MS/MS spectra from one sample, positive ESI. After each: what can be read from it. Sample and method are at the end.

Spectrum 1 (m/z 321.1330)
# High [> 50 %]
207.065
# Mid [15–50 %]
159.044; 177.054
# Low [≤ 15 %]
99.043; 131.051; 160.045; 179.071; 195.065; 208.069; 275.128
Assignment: C17H20O6, seen as [M+H]+. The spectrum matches mycophenolic acid, C(Cc1c(O)c2c(c(C)c1OC)COC2=O)=C(C)CCC(=O)O (MSI level 2). tR 4.0 min.
Assigned peaks: m/z 159.044 C10H7O2+; m/z 177.054 C10H9O3+; m/z 195.065 C10H11O4+; m/z 207.065 C11H11O4+; m/z 275.128 C16H19O4+ (loss of CH2O2)

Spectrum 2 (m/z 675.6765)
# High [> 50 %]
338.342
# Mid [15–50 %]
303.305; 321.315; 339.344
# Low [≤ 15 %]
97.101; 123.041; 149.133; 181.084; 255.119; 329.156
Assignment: The ion is C44H87N2O2+. Estimated probability 0.99. tR 6.8 min.
Assigned peaks: m/z 97.101 C7H13+; m/z 149.133 C11H17+; m/z 303.305 C22H39+; m/z 321.315 C22H41O+; m/z 338.342 C22H44NO+

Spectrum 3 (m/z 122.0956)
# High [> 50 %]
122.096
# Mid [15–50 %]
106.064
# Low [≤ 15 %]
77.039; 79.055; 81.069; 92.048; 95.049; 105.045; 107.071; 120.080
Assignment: C8H12N+; most likely C8H11N as [M+H]+. No structure assigned. Estimated probability 0.89. tR 6.6 min.
Assigned peaks: m/z 77.039 C6H5+ (loss of C2H7N); m/z 79.055 C6H7+ (loss of C2H5N); m/z 81.069 C6H9+ (loss of C2H3N); m/z 92.048 C6H6N+ (loss of C2H6); m/z 106.064 C7H8N+ (loss of CH4); m/z 122.096 precursor
Possible structures for C8H11N [M+H]+ (probability): 2,4,6-Trimethylpyridine, Cc1cc(C)nc(C)c1, p=21%; 3,5-Xylidine, Cc1cc(C)cc(N)c1, p=4%; 2,3-Xylidine, Cc1cccc(N)c1C, p=3%; 2,4-Dimethylaniline, Cc1ccc(N)c(C)c1, p=3%; other, p=69%

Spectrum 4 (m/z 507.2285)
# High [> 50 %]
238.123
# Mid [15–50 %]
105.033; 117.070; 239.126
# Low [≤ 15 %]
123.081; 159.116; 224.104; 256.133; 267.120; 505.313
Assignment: C32H30N2O4, [M+H]+: Asperphenamate or an isomer (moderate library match). C(Cc1ccccc1)(NC(=O)c1ccccc1)C(=O)OCC(Cc1ccccc1)NC(=O)c1ccccc1. tR 5.0 min.
Assigned peaks: m/z 105.033 C7H5O+; m/z 117.070 C9H9+; m/z 238.123 C16H16NO+; m/z 256.133 C16H18NO2+

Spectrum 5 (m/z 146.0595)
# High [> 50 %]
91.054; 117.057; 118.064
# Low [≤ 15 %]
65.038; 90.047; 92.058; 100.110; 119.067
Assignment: The ion is C9H8NO+. Estimated probability 1.00. tR 2.9 min.
Assigned peaks: m/z 91.054 C7H7+ (loss of C2HNO); m/z 118.064 C8H8N+ (loss of CO)

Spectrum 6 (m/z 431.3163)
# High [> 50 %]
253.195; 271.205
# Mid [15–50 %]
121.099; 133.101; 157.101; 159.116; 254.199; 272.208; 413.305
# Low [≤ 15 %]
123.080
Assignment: Level 3: related to the [M+H]+ ion of diosgenin, CC1CCC2(OC1)OC1CC3C4CC=C5CC(O)CCC5(C)C4CCC3(C)C1C2C, with +O (+15.9949 Da). Likely C27H42O4, observed as [M+H]+. Treat the relationship as a lead only. tR 3.8 min.
Assigned peaks: m/z 133.101 C10H13+; m/z 157.101 C12H13+; m/z 159.116 C12H15+; m/z 253.195 C19H25+; m/z 271.205 C19H27O+

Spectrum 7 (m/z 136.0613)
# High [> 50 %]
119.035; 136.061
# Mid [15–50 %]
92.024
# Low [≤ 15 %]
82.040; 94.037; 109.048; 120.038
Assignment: Adenine, C5H5N5, [M+H]+, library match (level 2). SMILES Nc1nc[nH]c2ncnc1-2. tR 0.3 min.
Assigned peaks: m/z 82.040 C3H4N3+ (loss of C2H2N2); m/z 92.024 C4H2N3+ (loss of CH4N2); m/z 119.035 C5H3N4+ (loss of NH3); m/z 136.061 precursor

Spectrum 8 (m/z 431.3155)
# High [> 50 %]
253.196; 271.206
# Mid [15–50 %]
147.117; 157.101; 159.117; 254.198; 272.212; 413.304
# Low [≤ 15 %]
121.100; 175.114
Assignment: Level 3: related to the [M+H]+ ion of diosgenin, CC1CCC2(OC1)OC1CC3C4CC=C5CC(O)CCC5(C)C4CCC3(C)C1C2C, with +O (+15.9949 Da). Formula C27H42O4, [M+H]+. The formula is firmer than the structure. tR 5.2 min.
Assigned peaks: m/z 121.100 C9H13+; m/z 147.117 C11H15+; m/z 157.101 C12H13+; m/z 159.117 C12H15+; m/z 253.196 C19H25+; m/z 271.206 C19H27O+

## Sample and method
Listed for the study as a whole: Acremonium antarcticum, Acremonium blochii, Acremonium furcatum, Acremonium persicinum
MS platform: impact HD
Preparation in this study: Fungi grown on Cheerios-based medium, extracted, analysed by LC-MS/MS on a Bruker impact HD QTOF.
Medium: Cheerios-based medium
Method: LC-MS/MS, Bruker impact HD
Study: Metabolomic fungi samples grown on a Cheerios-based medium
Accession: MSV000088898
